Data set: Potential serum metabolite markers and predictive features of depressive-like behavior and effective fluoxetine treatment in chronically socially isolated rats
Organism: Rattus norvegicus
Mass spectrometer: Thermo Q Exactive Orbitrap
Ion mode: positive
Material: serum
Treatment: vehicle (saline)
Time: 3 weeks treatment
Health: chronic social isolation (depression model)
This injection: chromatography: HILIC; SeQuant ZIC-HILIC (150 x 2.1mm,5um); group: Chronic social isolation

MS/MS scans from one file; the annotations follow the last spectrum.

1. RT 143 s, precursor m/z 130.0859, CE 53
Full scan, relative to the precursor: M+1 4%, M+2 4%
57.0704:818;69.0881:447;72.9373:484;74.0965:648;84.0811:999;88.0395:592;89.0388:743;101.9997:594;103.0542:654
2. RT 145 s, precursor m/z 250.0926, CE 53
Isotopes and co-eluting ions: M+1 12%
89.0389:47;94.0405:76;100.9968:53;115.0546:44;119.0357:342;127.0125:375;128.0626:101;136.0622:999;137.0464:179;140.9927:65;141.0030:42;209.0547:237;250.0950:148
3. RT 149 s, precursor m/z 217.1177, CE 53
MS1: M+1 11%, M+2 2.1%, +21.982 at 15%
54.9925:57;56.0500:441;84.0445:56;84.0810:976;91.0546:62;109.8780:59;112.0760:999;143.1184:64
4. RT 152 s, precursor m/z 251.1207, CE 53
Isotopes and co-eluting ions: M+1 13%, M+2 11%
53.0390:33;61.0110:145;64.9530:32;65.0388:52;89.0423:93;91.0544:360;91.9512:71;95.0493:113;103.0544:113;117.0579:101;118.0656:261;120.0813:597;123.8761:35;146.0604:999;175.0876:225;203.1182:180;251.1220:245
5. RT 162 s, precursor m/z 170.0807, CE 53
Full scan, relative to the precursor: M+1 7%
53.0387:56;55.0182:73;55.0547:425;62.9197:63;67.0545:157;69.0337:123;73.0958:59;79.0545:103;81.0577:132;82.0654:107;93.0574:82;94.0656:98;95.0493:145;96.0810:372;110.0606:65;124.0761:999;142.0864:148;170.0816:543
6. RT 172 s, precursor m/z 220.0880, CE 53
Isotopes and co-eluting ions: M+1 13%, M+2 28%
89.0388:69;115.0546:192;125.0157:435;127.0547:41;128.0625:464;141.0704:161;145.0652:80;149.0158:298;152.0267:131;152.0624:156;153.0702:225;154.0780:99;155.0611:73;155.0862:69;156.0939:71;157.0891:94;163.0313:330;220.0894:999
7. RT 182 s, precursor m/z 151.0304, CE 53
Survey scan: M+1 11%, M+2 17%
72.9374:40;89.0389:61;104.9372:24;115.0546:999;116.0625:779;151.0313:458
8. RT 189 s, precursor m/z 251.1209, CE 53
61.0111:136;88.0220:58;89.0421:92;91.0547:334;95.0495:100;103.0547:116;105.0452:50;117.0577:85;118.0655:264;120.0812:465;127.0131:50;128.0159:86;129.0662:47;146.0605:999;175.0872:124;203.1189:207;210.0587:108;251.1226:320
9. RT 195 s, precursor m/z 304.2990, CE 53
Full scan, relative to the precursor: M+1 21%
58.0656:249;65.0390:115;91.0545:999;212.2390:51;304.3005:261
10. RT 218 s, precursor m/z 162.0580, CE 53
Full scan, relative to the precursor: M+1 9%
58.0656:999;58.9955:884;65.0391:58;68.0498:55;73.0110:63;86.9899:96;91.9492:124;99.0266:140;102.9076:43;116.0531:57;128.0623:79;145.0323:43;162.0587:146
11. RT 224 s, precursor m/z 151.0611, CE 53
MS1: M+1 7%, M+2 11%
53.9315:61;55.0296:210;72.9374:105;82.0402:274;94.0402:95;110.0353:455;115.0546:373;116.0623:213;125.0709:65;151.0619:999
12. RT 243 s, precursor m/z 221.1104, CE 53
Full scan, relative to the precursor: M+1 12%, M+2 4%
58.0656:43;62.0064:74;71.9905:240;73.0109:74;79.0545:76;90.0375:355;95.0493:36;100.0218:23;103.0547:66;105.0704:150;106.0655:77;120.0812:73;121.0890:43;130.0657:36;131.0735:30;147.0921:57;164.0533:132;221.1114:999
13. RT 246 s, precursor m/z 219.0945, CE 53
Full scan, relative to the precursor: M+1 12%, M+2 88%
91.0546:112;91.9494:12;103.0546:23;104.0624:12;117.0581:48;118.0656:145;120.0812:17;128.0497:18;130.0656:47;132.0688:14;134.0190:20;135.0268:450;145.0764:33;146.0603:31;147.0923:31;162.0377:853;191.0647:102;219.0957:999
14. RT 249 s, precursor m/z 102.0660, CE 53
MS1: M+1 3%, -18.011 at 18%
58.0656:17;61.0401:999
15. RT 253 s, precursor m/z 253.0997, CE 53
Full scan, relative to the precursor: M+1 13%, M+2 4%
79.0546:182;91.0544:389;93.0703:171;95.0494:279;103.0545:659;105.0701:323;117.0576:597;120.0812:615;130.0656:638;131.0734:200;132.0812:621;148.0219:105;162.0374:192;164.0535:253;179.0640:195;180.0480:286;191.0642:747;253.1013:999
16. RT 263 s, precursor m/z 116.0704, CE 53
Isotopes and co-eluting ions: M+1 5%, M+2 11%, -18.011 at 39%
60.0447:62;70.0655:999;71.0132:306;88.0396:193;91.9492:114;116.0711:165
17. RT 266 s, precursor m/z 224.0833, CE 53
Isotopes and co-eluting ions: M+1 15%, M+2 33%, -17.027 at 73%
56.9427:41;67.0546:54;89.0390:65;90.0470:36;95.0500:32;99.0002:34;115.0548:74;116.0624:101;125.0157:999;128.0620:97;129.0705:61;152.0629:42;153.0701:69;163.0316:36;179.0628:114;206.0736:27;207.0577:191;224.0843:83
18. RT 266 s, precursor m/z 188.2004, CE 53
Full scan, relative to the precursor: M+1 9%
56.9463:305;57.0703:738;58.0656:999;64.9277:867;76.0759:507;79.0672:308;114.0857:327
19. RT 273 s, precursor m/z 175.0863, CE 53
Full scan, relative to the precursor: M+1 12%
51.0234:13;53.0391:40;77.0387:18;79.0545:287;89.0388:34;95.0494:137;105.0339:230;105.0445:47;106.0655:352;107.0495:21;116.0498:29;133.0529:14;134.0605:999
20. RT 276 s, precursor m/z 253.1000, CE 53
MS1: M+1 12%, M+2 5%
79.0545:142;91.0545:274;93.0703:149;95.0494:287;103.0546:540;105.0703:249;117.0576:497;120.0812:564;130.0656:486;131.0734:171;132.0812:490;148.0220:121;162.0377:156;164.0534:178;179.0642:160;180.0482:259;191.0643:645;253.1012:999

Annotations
1 (130.0859): Composition C6H12NO2+; not identified further.
Ranked candidates for C6H11NO2 [M+H]+: Pipecolic acid, O=C(O)C1CCCCN1: 15%; none of these: 85%
Peaks: 57.0704 = C4H9+ (loss of C2H3NO2); 74.0965 = C4H12N+ (loss of C2O2); 84.0811 = C5H10N+ (loss of CH2O2); 88.0395 = C3H6NO2+ (loss of C3H6)
2 (250.0926): C10H12N5O3+; most likely C10H11N5O3 as [M+H]+. No structure assigned. Likely class: Imidazopyrimidines.
Ranked candidates for C10H11N5O3 [M+H]+: Nc1ncnc2c1ncn2C1C=C(O)C(CO)O1 (in silico): 13%; Nc1ncnc2c1ncn2C1OC(CO)C=C1O: 11%; Nc1ncnc2c1ncn2C1OC(CO)C2OC21: 7%; none of these: 69%
Peaks: 89.0389 = C7H5+; 94.0405 = C4H4N3+; 119.0357 = C5H3N4+; 136.0622 = C5H6N5+; 137.0464 = C5H5N4O+; 209.0547 = C7H7N5O3+•; 250.0950 = C10H12N5O3+ precursor
3 (217.1177): C9H17N2O4+; most likely C9H16N2O4 as [M+H]+. No structure assigned. Likely class: Carboxylic acids and derivatives.
Ranked candidates for C9H16N2O4 [M+H]+: 2-acetamido-6-formamidohexanoic acid, CC(=O)NC(CCCCNC=O)C(=O)O (in silico): 15%; 2,5-Bis(acetylamino)pentanoic acid, CC(=O)NCCCC(NC(C)=O)C(=O)O: 3%; 6-acetamido-2-formamidohexanoic acid, CC(=O)NCCCCC(NC=O)C(=O)O: 3%; none of these: 79%
Peaks: 56.0500 = C3H6N+; 84.0445 = C4H6NO+; 84.0810 = C5H10N+; 91.0546 = C7H7+; 112.0760 = C6H10NO+; 143.1184 = C7H15N2O+ (loss of C2H2O3)
4 (251.1207): Composition C13H19N2OS+; not identified further.
Peaks: 61.0110 = C2H5S+; 65.0388 = C5H5+; 89.0423 = C4H9S+; 91.0544 = C7H7+; 95.0493 = C6H7O+; 103.0544 = C8H7+; 117.0579 = C8H7N+•; 118.0656 = C8H8N+; 120.0813 = C8H10N+; 146.0604 = C9H8NO+; 175.0876 = C10H11N2O+ (loss of C3H8S); 203.1182 = C12H15N2O+ (loss of CH4S); 251.1220 = C13H19N2OS+ precursor
5 (170.0807): Composition C8H12NO3+; not identified further.
Peaks: 53.0387 = C4H5+; 55.0182 = C3H3O+; 55.0547 = C4H7+; 67.0545 = C5H7+; 69.0337 = C4H5O+; 79.0545 = C6H7+ (loss of C2H5NO3); 82.0654 = C5H8N+ (loss of C3H4O3); 94.0656 = C6H8N+ (loss of C2H4O3); 95.0493 = C6H7O+ (loss of C2H5NO2); 96.0810 = C6H10N+ (loss of C2H2O3); 110.0606 = C6H8NO+ (loss of C2H4O2); 124.0761 = C7H10NO+ (loss of CH2O2); 142.0864 = C7H12NO2+ (loss of CO); 170.0816 = C8H12NO3+ precursor
6 (220.0880): Composition C13H15ClN+; not identified further.
Peaks: 89.0388 = C7H5+; 115.0546 = C9H7+; 125.0157 = C7H6Cl+ (loss of C6H9N); 127.0547 = C10H7+ (loss of C3H8ClN); 128.0625 = C10H8+•; 141.0704 = C11H9+ (loss of C2H6ClN); 149.0158 = C9H6Cl+ (loss of C4H9N); 152.0267 = C8H7ClN+ (loss of C5H8); 154.0780 = C12H10+•; 155.0862 = C12H11+ (loss of CH4ClN); 156.0939 = C12H12+•; 157.0891 = C11H11N+•; 163.0313 = C10H8Cl+ (loss of C3H7N); 220.0894 = C13H15ClN+ precursor
7 (151.0304): Composition C9H8Cl+; not identified further.
Peaks: 89.0389 = C7H5+ (loss of C2H3Cl); 115.0546 = C9H7+ (loss of HCl); 116.0625 = C9H8+•; 151.0313 = C9H8Cl+ precursor
8 (251.1209): Composition C13H19N2OS+; not identified further.
Peaks: 61.0111 = C2H5S+; 88.0220 = C3H6NS+; 89.0421 = C4H9S+; 91.0547 = C7H7+; 95.0495 = C6H7O+; 103.0547 = C8H7+; 105.0452 = C6H5N2+; 118.0655 = C8H8N+; 120.0812 = C8H10N+; 128.0159 = C5H6NOS+; 146.0605 = C9H8NO+; 175.0872 = C10H11N2O+ (loss of C3H8S); 203.1189 = C12H15N2O+ (loss of CH4S); 251.1226 = C13H19N2OS+ precursor
9 (304.2990): [M]+ of C21H38N: Benzododecinium, CCCCCCCCCCCC[N+](C)(C)Cc1ccccc1, or an isomer much like it.
Ranked candidates for C21H38N [M]+: Benzododecinium, CCCCCCCCCCCC[N+](C)(C)Cc1ccccc1: 96%; none of these: 4%
Peaks: 58.0656 = C3H8N+; 65.0390 = C5H5+; 91.0545 = C7H7+; 212.2390 = C14H30N+ (loss of C7H8); 304.3005 = C21H38N+ precursor
10 (162.0580): C6H12NO2S+; most likely C6H11NO2S as [M+H]+. No structure assigned.
Ranked candidates for C6H11NO2S [M+H]+: CC1(C)NC(C(=O)O)CS1: 29%; 2-ethyl-1,3-thiazolidine-4-carboxylic acid, CCC1NC(C(=O)O)CS1: 24%; 6-methylthiomorpholine-3-carboxylic acid, CC1CNC(C(=O)O)CS1: 4%; none of these: 43%
Peaks: 58.0656 = C3H8N+; 58.9955 = C2H3S+; 65.0391 = C5H5+ (loss of CH7NO2S); 68.0498 = C4H6N+ (loss of C2H6O2S); 73.0110 = C3H5S+ (loss of C3H7NO2); 86.9899 = C3H3OS+ (loss of C3H9NO); 99.0266 = C5H7S+ (loss of CH5NO2); 116.0531 = C5H10NS+ (loss of CH2O2); 145.0323 = C6H9O2S+ (loss of NH3); 162.0587 = C6H12NO2S+ precursor
11 (151.0611): Composition C6H7N4O+; not identified further.
Peaks: 55.0296 = C2H3N2+ (loss of C4H4N2O); 82.0402 = C3H4N3+ (loss of C3H3NO); 94.0402 = C4H4N3+ (loss of C2H3NO); 110.0353 = C4H4N3O+ (loss of C2H3N); 151.0619 = C6H7N4O+ precursor
12 (221.1104): Xylazine, C12H16N2S, [M+H]+, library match (level 2). SMILES c1(NC2=NCCCS2)c(C)cccc1C.
Peaks: 58.0656 = C3H8N+; 62.0064 = CH4NS+; 71.9905 = C2H2NS+; 73.0109 = C3H5S+; 90.0375 = C3H8NS+; 100.0218 = C4H6NS+ (piece *C1=NCCCS1); 103.0547 = C8H7+; 105.0704 = C8H9+ (piece *c1c(C)cccc1C); 106.0655 = C7H8N+; 120.0812 = C8H10N+ (piece *Nc1c(C)cccc1C); 121.0890 = C8H11N+•; 130.0657 = C9H8N+ (loss of C3H9NS); 147.0921 = C9H11N2+ (loss of C3H6S); 164.0533 = C9H10NS+ (loss of C3H7N); 221.1114 = C12H17N2S+ precursor
13 (219.0945): C12H15N2S+; most likely C12H14N2S as [M+H]+. No structure assigned.
Peaks: 91.0546 = C7H7+; 118.0656 = C8H8N+; 130.0656 = C9H8N+ (loss of C3H7NS); 135.0268 = C8H7S+ (loss of C4H8N2); 162.0377 = C9H8NS+ (loss of C3H7N); 191.0647 = C10H11N2S+ (loss of C2H4); 219.0957 = C12H15N2S+ precursor
14 (102.0660): Composition C3H8N3O+; not identified further.
15 (253.0997): C12H17N2O2S+; most likely C12H16N2O2S as [M+H]+. No structure assigned.
Peaks: 79.0546 = C6H7+; 91.0544 = C7H7+; 93.0703 = C7H9+; 95.0494 = C6H7O+; 103.0545 = C8H7+; 105.0701 = C8H9+; 117.0576 = C8H7N+•; 120.0812 = C8H10N+; 130.0656 = C9H8N+; 131.0734 = C9H9N+•; 132.0812 = C9H10N+; 148.0219 = C8H6NS+; 162.0374 = C9H8NS+ (loss of C3H9NO2); 164.0535 = C9H10NS+ (loss of C3H7NO2); 179.0640 = C9H11N2S+ (loss of C3H6O2); 180.0480 = C9H10NOS+ (loss of C3H7NO); 191.0642 = C10H11N2S+ (loss of C2H6O2); 253.1013 = C12H17N2O2S+ precursor
16 (116.0704): C5H10NO2+; most likely C5H9NO2 as [M+H]+. No structure assigned.
Ranked candidates for C5H9NO2 [M+H]+: Proline, O=C(O)C1CCCN1: 41%; none of these: 59%
Peaks: 60.0447 = C2H6NO+ (loss of C3H4O); 70.0655 = C4H8N+ (loss of CH2O2); 71.0132 = C3H3O2+ (loss of C2H7N); 88.0396 = C3H6NO2+ (loss of C2H4); 116.0711 = C5H10NO2+ precursor
17 (224.0833): Composition C12H15ClNO+; not identified further.
Peaks: 67.0546 = C5H7+; 89.0390 = C7H5+; 115.0548 = C9H7+; 116.0624 = C9H8+•; 125.0157 = C7H6Cl+ (loss of C5H9NO); 129.0705 = C10H9+ (loss of C2H6ClNO); 179.0628 = C11H12Cl+ (loss of CH3NO); 207.0577 = C12H12ClO+ (loss of NH3); 224.0843 = C12H15ClNO+ precursor
18 (188.2004): C11H26NO+; most likely C11H25NO as [M+H]+. No structure assigned.
Ranked candidates for C11H25NO [M+H]+: CCCCC(CC)COCCCN: 37%; 3-(octan-3-ylamino)propan-1-ol, CCCCCC(CC)NCCCO: 7%; 3-(Octyloxy)propan-1-amine, CCCCCCCCOCCCN: 3%; none of these: 53%
Peaks: 57.0703 = C4H9+; 58.0656 = C3H8N+; 76.0759 = C3H10NO+
19 (175.0863): Composition C10H11N2O+; not identified further.
Peaks: 53.0391 = C4H5+; 79.0545 = C6H7+ (loss of C4H4N2O); 95.0494 = C6H7O+ (loss of C4H4N2); 105.0339 = C7H5O+ (loss of C3H6N2); 105.0445 = C6H5N2+ (loss of C4H6O); 106.0655 = C7H8N+ (loss of C3H3NO); 134.0605 = C8H8NO+ (loss of C2H3N)
20 (253.1000): C12H17N2O2S+; most likely C12H16N2O2S as [M+H]+. No structure assigned.
Peaks: 79.0545 = C6H7+; 91.0545 = C7H7+; 93.0703 = C7H9+; 95.0494 = C6H7O+; 103.0546 = C8H7+; 105.0703 = C8H9+; 117.0576 = C8H7N+•; 120.0812 = C8H10N+; 130.0656 = C9H8N+; 131.0734 = C9H9N+•; 132.0812 = C9H10N+; 148.0220 = C8H6NS+; 162.0377 = C9H8NS+ (loss of C3H9NO2); 164.0534 = C9H10NS+ (loss of C3H7NO2); 179.0642 = C9H11N2S+ (loss of C3H6O2); 180.0482 = C9H10NOS+ (loss of C3H7NO); 191.0643 = C10H11N2S+ (loss of C2H6O2); 253.1012 = C12H17N2O2S+ precursor
